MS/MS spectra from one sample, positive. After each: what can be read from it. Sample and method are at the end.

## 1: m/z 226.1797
[(81.0694;6.2) [C6H9+], (83.0850;5.5) [C6H11+], (93.0693;2.0) [C7H9+], (95.0850;5.8) [C7H11+], (97.1007;4.7) [C7H13+], (100.0751;2.1) [C5H10NO+], (107.0850;4.8) [C8H11+], (111.0799;2.8) [C7H11O+], (114.0909;3.0) [C6H12NO+], (121.1007;4.7) [C9H13+], (124.1116;3.2) [C8H14N+], (128.1065;2.0) [C7H14NO+ (C6H10O lost)], (138.1273;2.8) [C9H16N+ (C4H8O2 lost)], (163.1476;26.9) [C12H19+ (CH5NO2 lost)], (173.1319;6.6) [C13H17+ (2 H2O + NH3 lost)], (180.1740;44.1) [C12H22N+ (CH2O2 lost)], (181.1581;13.5) [C12H21O+ (CH3NO lost)], (190.1584;3.0) [C13H20N+ (2 H2O lost)], (198.1846;15.2) [C12H24NO+ (CO lost)], (208.1688;11.7) [C13H22NO+ (H2O lost)], (209.1529;2.5) [C13H21O2+ (NH3 lost)], (226.1794;100.0) [C13H24NO2+ precursor]]
Call: Ion formula C13H24NO2+; adduct and structure open. (p = 1.00). Retention time: 391 s.

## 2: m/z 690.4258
[(51.9660;1.5), (55.0550;1.5), (64.9567;1.5), (89.0591;11.8) [C4H9O2+], (101.8870;1.8), (121.0602;1.5), (133.0853;14.6) [C6H13O3+], (154.0471;1.7), (177.1120;2.9), (215.1268;100.0) [C11H19O4+], (241.1438;4.7), (251.7497;1.8), (259.1530;24.5) [C13H23O5+], (260.2337;1.5), (303.1788;14.7) [C15H27O6+], (322.9722;1.8), (329.1951;1.5), (347.2042;6.1) [C17H31O7+], (351.3252;1.6), (478.6724;2.2), (491.2433;1.7), (645.9728;1.8)]
Call: C31H64NO15+; most likely C31H60O15 as [M+NH4]+. No structure assigned. (p = 0.97). Retention time: 366 s.
Candidates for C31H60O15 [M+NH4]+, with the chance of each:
O=C(O)CCCCCCCC(=O)OCCOCCOCCOCCOCCOCCOCCOCCOCCOCCOCCO (in silico) (20%)
none of these (80%)

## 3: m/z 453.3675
[(180.1733;1.6), (183.9361;1.1), (209.1991;5.8), (210.1843;100.0) [C13H24NO+], (211.1866;4.1), (226.1794;10.5) [C13H24NO2+], (227.1821;3.1), (227.2108;41.5) [C13H27N2O+], (228.1946;2.1), (228.2135;3.4), (245.1730;2.0), (417.3438;5.2), (418.3273;3.9), (435.3573;3.2), (436.3419;3.8)]
Call: Tentative composition C26H49N2O4+. (p = 0.85). Retention time: 502 s.

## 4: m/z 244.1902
[(58.9762;1.4), (64.0174;1.5), (83.0851;2.7), (97.0641;3.5), (107.9609;1.7), (138.8426;1.9), (149.1318;18.6) [C11H17+ (C2H9NO3 lost)], (149.9943;1.7), (159.1169;5.6) [C12H15+ (CH11NO3 lost)], (161.9046;1.7), (166.1583;8.1) [C11H20N+ (C2H6O3 lost)], (167.1423;13.3) [C11H19O+ (C2H7NO2 lost)], (177.1265;5.2) [C12H17O+ (CH9NO2 lost)], (184.1693;7.8) [C11H22NO+ (C2H4O2 lost)], (194.1544;3.6), (195.1374;3.5), (204.2164;2.7), (212.1637;100.0) [C12H22NO2+ (CH4O lost)], (213.1480;3.1), (214.2167;3.9)]
Call: C13H26NO3+; most likely C13H25NO3 as [M+H]+. No structure assigned. Class: Fatty Acyls. (p = 0.96). Retention time: 442 s.

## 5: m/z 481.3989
[(54.0280;1.2), (78.9782;1.7), (185.0353;1.6), (209.2001;3.5), (210.1842;100.0) [C13H24NO+], (227.2107;38.6) [C13H27N2O+], (228.1940;2.0), (238.2153;20.0) [C15H28NO+], (254.2104;3.6), (255.2420;5.1) [C15H31N2O+], (268.3117;1.6), (273.2041;2.0), (276.8468;1.7), (445.3783;5.8) [C28H49N2O2+ (2 H2O lost)], (446.3629;5.0), (463.3925;3.1), (464.3761;2.0)]
Call: Ion formula C28H53N2O4+; adduct and structure open. (p = 0.99). Retention time: 566 s.

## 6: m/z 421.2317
[(77.0380;1.7), (124.0100;2.8), (130.8578;1.4), (139.9081;1.5), (142.9173;1.7), (146.9812;34.5) [C2H5NaO4P+], (164.9907;2.3), (203.0445;8.4), (221.0538;16.7) [C6H15NaO5P+], (264.2831;1.4), (277.2716;1.7), (306.2549;1.4), (306.2844;1.5), (321.1425;76.2) [C12H27NaO6P+], (364.3350;1.6), (364.6698;1.4), (364.8635;1.5), (421.2303;100.0) [C18H39NaO7P+ precursor]]
Call: C18H39NaO7P+; most likely C18H39O7P as [M+Na]+. No structure assigned. Class: Organic phosphoric acids and derivatives. (p = 0.99). Retention time: 557 s.
Candidates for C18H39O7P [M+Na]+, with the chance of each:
Tri(butoxyethyl)phosphate, CCCCOCCOP(=O)(OCCOCCCC)OCCOCCCC (17%)
none of these (83%)

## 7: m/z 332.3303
[(91.0536;5.2) [C7H7+], (119.0849;1.0) [C9H11+], (240.2675;11.6) [C16H34N+ (C7H8 lost)], (241.2708;0.8), (332.3296;100.0) [C23H42N+ precursor]]
Call: Benzyl-dimethyl-tetradecylammonium, CCCCCCCCCCCCCC[N+](C)(C)Cc1ccccc1 or a close isomer (C23H42N, [M]+). Class: Benzene and substituted derivatives. (p = 0.97). Retention time: 562 s.
Candidates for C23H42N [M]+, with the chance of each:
Benzyl-dimethyl-tetradecylammonium, CCCCCCCCCCCCCC[N+](C)(C)Cc1ccccc1 (97%)
none of these (3%)

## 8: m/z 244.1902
[(81.0694;1.5), (83.0850;1.2), (95.0849;1.4), (97.1006;1.2), (107.0849;1.1), (121.1003;1.1), (163.1474;10.4) [C12H19+ (CH7NO3 lost)], (173.1318;3.1), (180.1739;16.5) [C12H22N+ (CH2O2 + H2O lost)], (181.1579;6.1) [C12H21O+ (CH5NO2 lost)], (190.1585;1.1), (191.1423;1.2), (198.1844;8.5) [C12H24NO+ (CH2O2 lost)], (208.1687;5.0) [C13H22NO+ (2 H2O lost)], (209.1526;1.5), (226.1792;100.0) [C13H24NO2+ (H2O lost)], (227.1632;3.8)]
Call: C13H26NO3+; most likely C13H25NO3 as [M+H]+. No structure assigned. Class: Fatty Acyls. (p = 0.97). Retention time: 392 s.
Candidates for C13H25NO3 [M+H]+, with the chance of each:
13-amino-13-oxotridecanoic acid, NC(=O)CCCCCCCCCCCC(=O)O (in silico) (21%)
none of these (79%)

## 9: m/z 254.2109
[(69.0694;2.7) [C5H9+], (81.0694;4.1) [C6H9+], (83.0851;3.5) [C6H11+], (95.0850;11.9) [C7H11+], (97.1007;3.9) [C7H13+], (109.1007;11.1) [C8H13+], (121.1008;7.9) [C9H13+], (123.1164;3.1) [C9H15+], (124.1116;4.6) [C8H14N+], (135.1164;8.1) [C10H15+], (138.1273;8.5) [C9H16N+], (149.1321;3.3) [C11H17+], (152.1429;11.2) [C10H18N+], (166.1585;6.2) [C11H20N+ (C4H8O2 lost)], (191.1789;18.2) [C14H23+ (CH5NO2 lost)], (201.1631;3.1) [C15H21+ (2 H2O + NH3 lost)], (208.2054;36.7) [C14H26N+ (CH2O2 lost)], (209.1893;12.6) [C14H25O+ (CH3NO lost)], (218.1898;6.3) [C15H24N+ (2 H2O lost)], (226.2159;15.1) [C14H28NO+ (CO lost)], (236.2002;6.7) [C15H26NO+ (H2O lost)], (254.2108;100.0) [C15H28NO2+ precursor]]
Call: Ion formula C15H28NO2+; adduct and structure open. (p = 0.99). Retention time: 468 s.

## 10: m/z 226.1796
[(81.0693;5.2) [C6H9+], (83.0849;4.8) [C6H11+], (95.0849;5.4) [C7H11+], (97.0641;1.8) [C6H9O+], (97.1005;4.6) [C7H13+], (100.0751;1.8) [C5H10NO+], (107.0848;3.8) [C8H11+], (111.0799;2.7) [C7H11O+], (114.0906;2.9) [C6H12NO+], (121.1004;3.5) [C9H13+], (124.1115;2.5) [C8H14N+], (138.1272;1.8) [C9H16N+ (C4H8O2 lost)], (163.1473;26.1) [C12H19+ (CH5NO2 lost)], (173.1317;7.4) [C13H17+ (2 H2O + NH3 lost)], (180.1738;43.0) [C12H22N+ (CH2O2 lost)], (181.1578;12.4) [C12H21O+ (CH3NO lost)], (190.1580;3.3) [C13H20N+ (2 H2O lost)], (191.1421;1.7), (198.1844;16.0) [C12H24NO+ (CO lost)], (208.1684;6.3) [C13H22NO+ (H2O lost)], (209.1528;2.4) [C13H21O2+ (NH3 lost)], (226.1789;100.0) [C13H24NO2+ precursor]]
Call: Ion formula C13H24NO2+; adduct and structure open. (p = 1.00). Retention time: 485 s.

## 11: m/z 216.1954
[(69.0697;3.5), (81.0694;8.4) [C6H9+], (83.0848;15.2) [C6H11+], (95.0850;8.0) [C7H11+], (97.0640;10.4) [C6H9O+], (97.1005;20.4) [C7H13+], (107.0848;10.5) [C8H11+], (111.0798;10.2) [C7H11O+], (115.0751;5.7) [C6H11O2+], (121.1007;13.8) [C9H13+ (C3H13NO2 lost)], (123.1159;3.6) [C9H15+ (C3H11NO2 lost)], (125.0952;11.8), (128.1058;6.3) [C7H14NO+ (C5H12O lost)], (129.0902;6.3) [C7H13O2+ (C5H13N lost)], (137.1315;4.9) [C10H17+ (C2H9NO2 lost)], (139.1110;8.1) [C9H15O+ (C3H11NO lost)], (156.1374;5.0) [C9H18NO+ (C3H8O lost)], (163.1475;100.0) [C12H19+ (2 H2O + NH3 lost)], (181.1581;53.7) [C12H21O+ (H2O + NH3 lost)], (198.1846;31.6) [C12H24NO+ (H2O lost)], (199.1689;6.2) [C12H23O2+ (NH3 lost)], (216.1936;13.8) [C12H26NO2+ precursor]]
Call: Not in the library, but it fragments like 3-hydroxylauric acid (CCCCCCCCCC(O)CC(=O)O) offset by -0.9840 = +HN -O. Formula C12H25NO2, [M+H]+. Probably O replaced by NH (such as acid to amide); the site is not known. Treat the relationship as a lead only. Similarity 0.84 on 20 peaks. Retention time: 361 s.

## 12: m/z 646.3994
[(52.0549;1.1), (62.8998;1.1), (74.0375;1.4), (87.0432;1.5), (89.0591;11.1) [C4H9O2+], (107.0853;1.3), (125.0948;2.1), (133.0853;13.2) [C6H13O3+], (177.1109;2.8), (189.1119;1.4), (195.1568;1.3), (197.1164;2.9), (215.1270;100.0) [C11H19O4+], (234.7936;1.2), (241.1419;3.5), (259.1531;22.4) [C13H23O5+], (303.1791;18.6) [C15H27O6+], (332.1245;1.2), (347.2072;3.3), (631.3304;1.2)]
Call: C29H60NO14+; most likely C29H56O14 as [M+NH4]+. No structure assigned. (p = 0.98). Retention time: 363 s.
Candidates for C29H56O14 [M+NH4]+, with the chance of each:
O=C(O)CCCCCCCC(=O)OCCOCCOCCOCCOCCOCCOCCOCCOCCOCCO (in silico) (16%)
none of these (84%)

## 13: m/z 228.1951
[(67.0538;9.1) [C5H7+], (69.0693;7.4) [C5H9+], (81.0694;16.4) [C6H9+], (83.0848;28.2) [C6H11+], (95.0849;70.3) [C7H11+], (97.1006;27.2) [C7H13+], (109.1006;60.2) [C8H13+], (111.0800;11.1) [C7H11O+], (119.0849;15.7) [C9H11+], (121.0999;9.9) [C9H13+], (123.1157;10.7) [C9H15+], (133.1006;20.1) [C10H13+ (C3H13NO2 lost)], (135.1156;8.3) [C10H15+ (C3H11NO2 lost)], (137.0955;14.0), (147.1160;13.7) [C11H15+ (C2H11NO2 lost)], (149.1307;10.3), (151.1471;21.0) [C11H19+ (C2H7NO2 lost)], (175.1474;100.0) [C13H19+ (2 H2O + NH3 lost)], (193.1581;53.2) [C13H21O+ (H2O + NH3 lost)], (210.1842;73.7) [C13H24NO+ (H2O lost)], (211.1688;21.8) [C13H23O2+ (NH3 lost)], (228.1949;52.3) [C13H26NO2+ precursor]]
Call: Ion formula C13H26NO2+; adduct and structure open. Class: Fatty Acyls. (p = 1.00). Retention time: 500 s.

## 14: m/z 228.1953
[(69.0693;8.5) [C5H9+], (81.0693;15.8) [C6H9+], (83.0850;22.9) [C6H11+], (95.0850;56.1) [C7H11+], (97.1006;19.8) [C7H13+], (109.1006;53.0) [C8H13+], (111.0800;12.7) [C7H11O+], (119.0850;13.1) [C9H11+], (123.1164;8.4) [C9H15+], (129.0897;8.6) [C7H13O2+ (C6H13N lost)], (133.1007;20.4) [C10H13+ (C3H13NO2 lost)], (135.1162;7.3) [C10H15+ (C3H11NO2 lost)], (137.0954;11.0), (147.1163;13.7) [C11H15+ (C2H11NO2 lost)], (149.1314;8.3) [C11H17+ (C2H9NO2 lost)], (151.1111;7.0) [C10H15O+ (C3H11NO lost)], (151.1474;17.8) [C11H19+ (C2H7NO2 lost)], (175.1474;100.0) [C13H19+ (2 H2O + NH3 lost)], (193.1579;48.2) [C13H21O+ (H2O + NH3 lost)], (210.1846;61.6) [C13H24NO+ (H2O lost)], (211.1685;15.8) [C13H23O2+ (NH3 lost)], (228.1951;41.9) [C13H26NO2+ precursor]]
Call: Ion formula C13H26NO2+; adduct and structure open. Class: Fatty Acyls. (p = 1.00). Retention time: 441 s.

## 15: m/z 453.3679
[(163.1479;1.4), (180.1744;1.5), (209.2009;5.8) [C13H25N2+], (210.1848;100.0) [C13H24NO+], (211.1881;10.7), (226.1798;6.5) [C13H24NO2+], (227.2113;40.3) [C13H27N2O+], (228.1952;2.3), (228.2149;4.4), (245.1742;2.1), (417.3468;3.7), (418.3296;3.4), (435.3572;2.2), (436.3402;2.5)]
Call: Tentative composition C26H49N2O4+. (p = 0.85). Retention time: 534 s.

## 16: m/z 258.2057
[(81.0693;1.6), (83.0850;1.3), (95.0849;1.8), (107.0849;1.4), (111.0798;1.1), (121.1008;1.3), (163.1475;15.6) [C12H19+ (C2H9NO3 lost)], (173.1318;6.4) [C13H17+ (CH11NO3 lost)], (180.1740;10.8) [C12H22N+ (C2H6O3 lost)], (181.1580;11.7) [C12H21O+ (C2H7NO2 lost)], (191.1423;2.0), (198.1846;6.7) [C12H24NO+ (C2H4O2 lost)], (208.1686;3.9), (209.1527;2.6), (213.1840;2.2), (226.1793;100.0) [C13H24NO2+ (CH4O lost)], (227.1632;3.6)]
Call: C14H28NO3+; most likely C14H27NO3 as [M+H]+. No structure assigned. Class: Fatty Acyls. (p = 0.97). Retention time: 485 s.
Candidates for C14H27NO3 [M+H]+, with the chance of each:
COC(=O)CCCCCCCCCCCC(N)=O (in silico) (9%)
14-amino-14-oxotetradecanoic acid, NC(=O)CCCCCCCCCCCCC(=O)O (in silico) (3%)
none of these (88%)

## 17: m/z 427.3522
[(56.0849;2.5), (60.9914;4.1) [CHO3+], (68.9245;2.8), (91.0345;2.6), (100.0750;94.2) [C5H10NO+], (110.8812;2.9), (115.1030;2.6), (147.9294;2.5), (212.1636;36.0) [C12H22NO2+], (225.9715;3.3), (226.1796;8.2) [C13H24NO2+], (245.1710;3.4), (268.2624;100.0) [C17H34NO+], (278.0047;3.2), (278.7520;2.8), (310.2729;10.8) [C19H36NO2+], (325.0367;3.0), (367.3336;3.0), (427.3565;5.9)]
Call: Ion formula C24H47N2O4+; adduct and structure open. (p = 0.95). Retention time: 547 s.

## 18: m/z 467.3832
[(209.2014;6.3), (210.1844;100.0) [C13H24NO+], (223.2163;2.0), (224.2000;49.3) [C14H26NO+], (226.1790;4.2) [C13H24NO2+], (227.2109;40.8) [C13H27N2O+], (228.1949;3.0), (238.2155;15.7) [C15H28NO+], (240.1950;6.5) [C14H26NO2+], (241.2266;17.8) [C14H29N2O+], (245.1748;1.7), (255.2432;4.5), (259.1909;2.2), (431.3632;5.7), (432.3457;6.5) [C27H46NO3+ (H2O + NH3 lost)], (449.3751;2.9), (450.3578;4.9)]
Call: Ion formula C27H51N2O4+; adduct and structure open. (p = 0.94). Retention time: 550 s.

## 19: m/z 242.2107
[(64.0471;2.5), (64.9989;2.7), (86.0925;3.0), (94.9310;3.1), (109.1004;2.8) [C8H13+], (116.0111;2.5), (147.1583;2.8), (157.8376;2.5), (158.0009;2.6), (173.9214;2.9), (175.1471;7.1) [C13H19+ (CH9NO2 lost)], (192.1733;4.8) [C13H22N+ (CH6O2 lost)], (210.1841;12.3) [C13H24NO+ (CH4O lost)], (214.2150;5.4) [C13H28NO+ (CO lost)], (221.1222;2.6), (225.1839;7.0) [C14H25O2+ (NH3 lost)], (242.2103;100.0) [C14H28NO2+ precursor]]
Call: Ion formula C14H28NO2+; adduct and structure open. (p = 0.91). Retention time: 501 s.
Candidates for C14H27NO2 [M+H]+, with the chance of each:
methyl (Z)-13-aminotridec-8-enoate, COC(=O)CCCCCCC=CCCCCN (11%)
methyl 8-piperidin-1-yloctanoate, COC(=O)CCCCCCCN1CCCCC1 (5%)
methyl (1R,2S)-2-aminocyclododecane-1-carboxylate, COC(=O)C1CCCCCCCCCCC1N (5%)
none of these (79%)

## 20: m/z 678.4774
[(57.0703;4.1) [C4H9+], (71.0851;19.4) [C5H11+], (85.1005;14.8) [C6H13+], (87.0435;19.9) [C4H7O2+], (89.0592;92.6) [C4H9O2+], (107.0702;7.4) [C4H11O3+], (109.0539;3.2), (121.0641;19.3) [C8H9O+], (130.0857;5.2), (131.0698;9.2) [C6H11O3+], (133.0854;100.0) [C6H13O3+], (147.0795;16.2) [C10H11O+], (149.0959;6.8) [C10H13O+], (163.1119;4.8) [C11H15O+], (165.0905;21.3) [C10H13O2+], (177.1116;21.9) [C8H17O4+], (191.1058;5.7) [C12H15O2+], (209.1161;9.3) [C12H17O3+], (247.2047;69.0) [C17H27O+], (273.2208;5.7) [C19H29O+], (289.2517;3.7), (291.2307;84.9) [C19H31O2+]]
Call: Ion formula C35H68NO11+; adduct and structure open. Class: Phenol ethers. (p = 0.99). Retention time: 594 s.

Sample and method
Source given for the study: environmental samples
Acquired on: Q Exactive
Study design: Deep (>500 m) Pacific Ocean seawater samples from several sites were analysed for refractory dissolved organic matter by untargeted mass spectrometry. The design is descriptive across sampling sites, with blanks and standards as controls.
Material: deep seawater dissolved organic matter
Setting: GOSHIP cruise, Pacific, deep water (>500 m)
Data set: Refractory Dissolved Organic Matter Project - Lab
Keywords: dissolved organic matter
Repository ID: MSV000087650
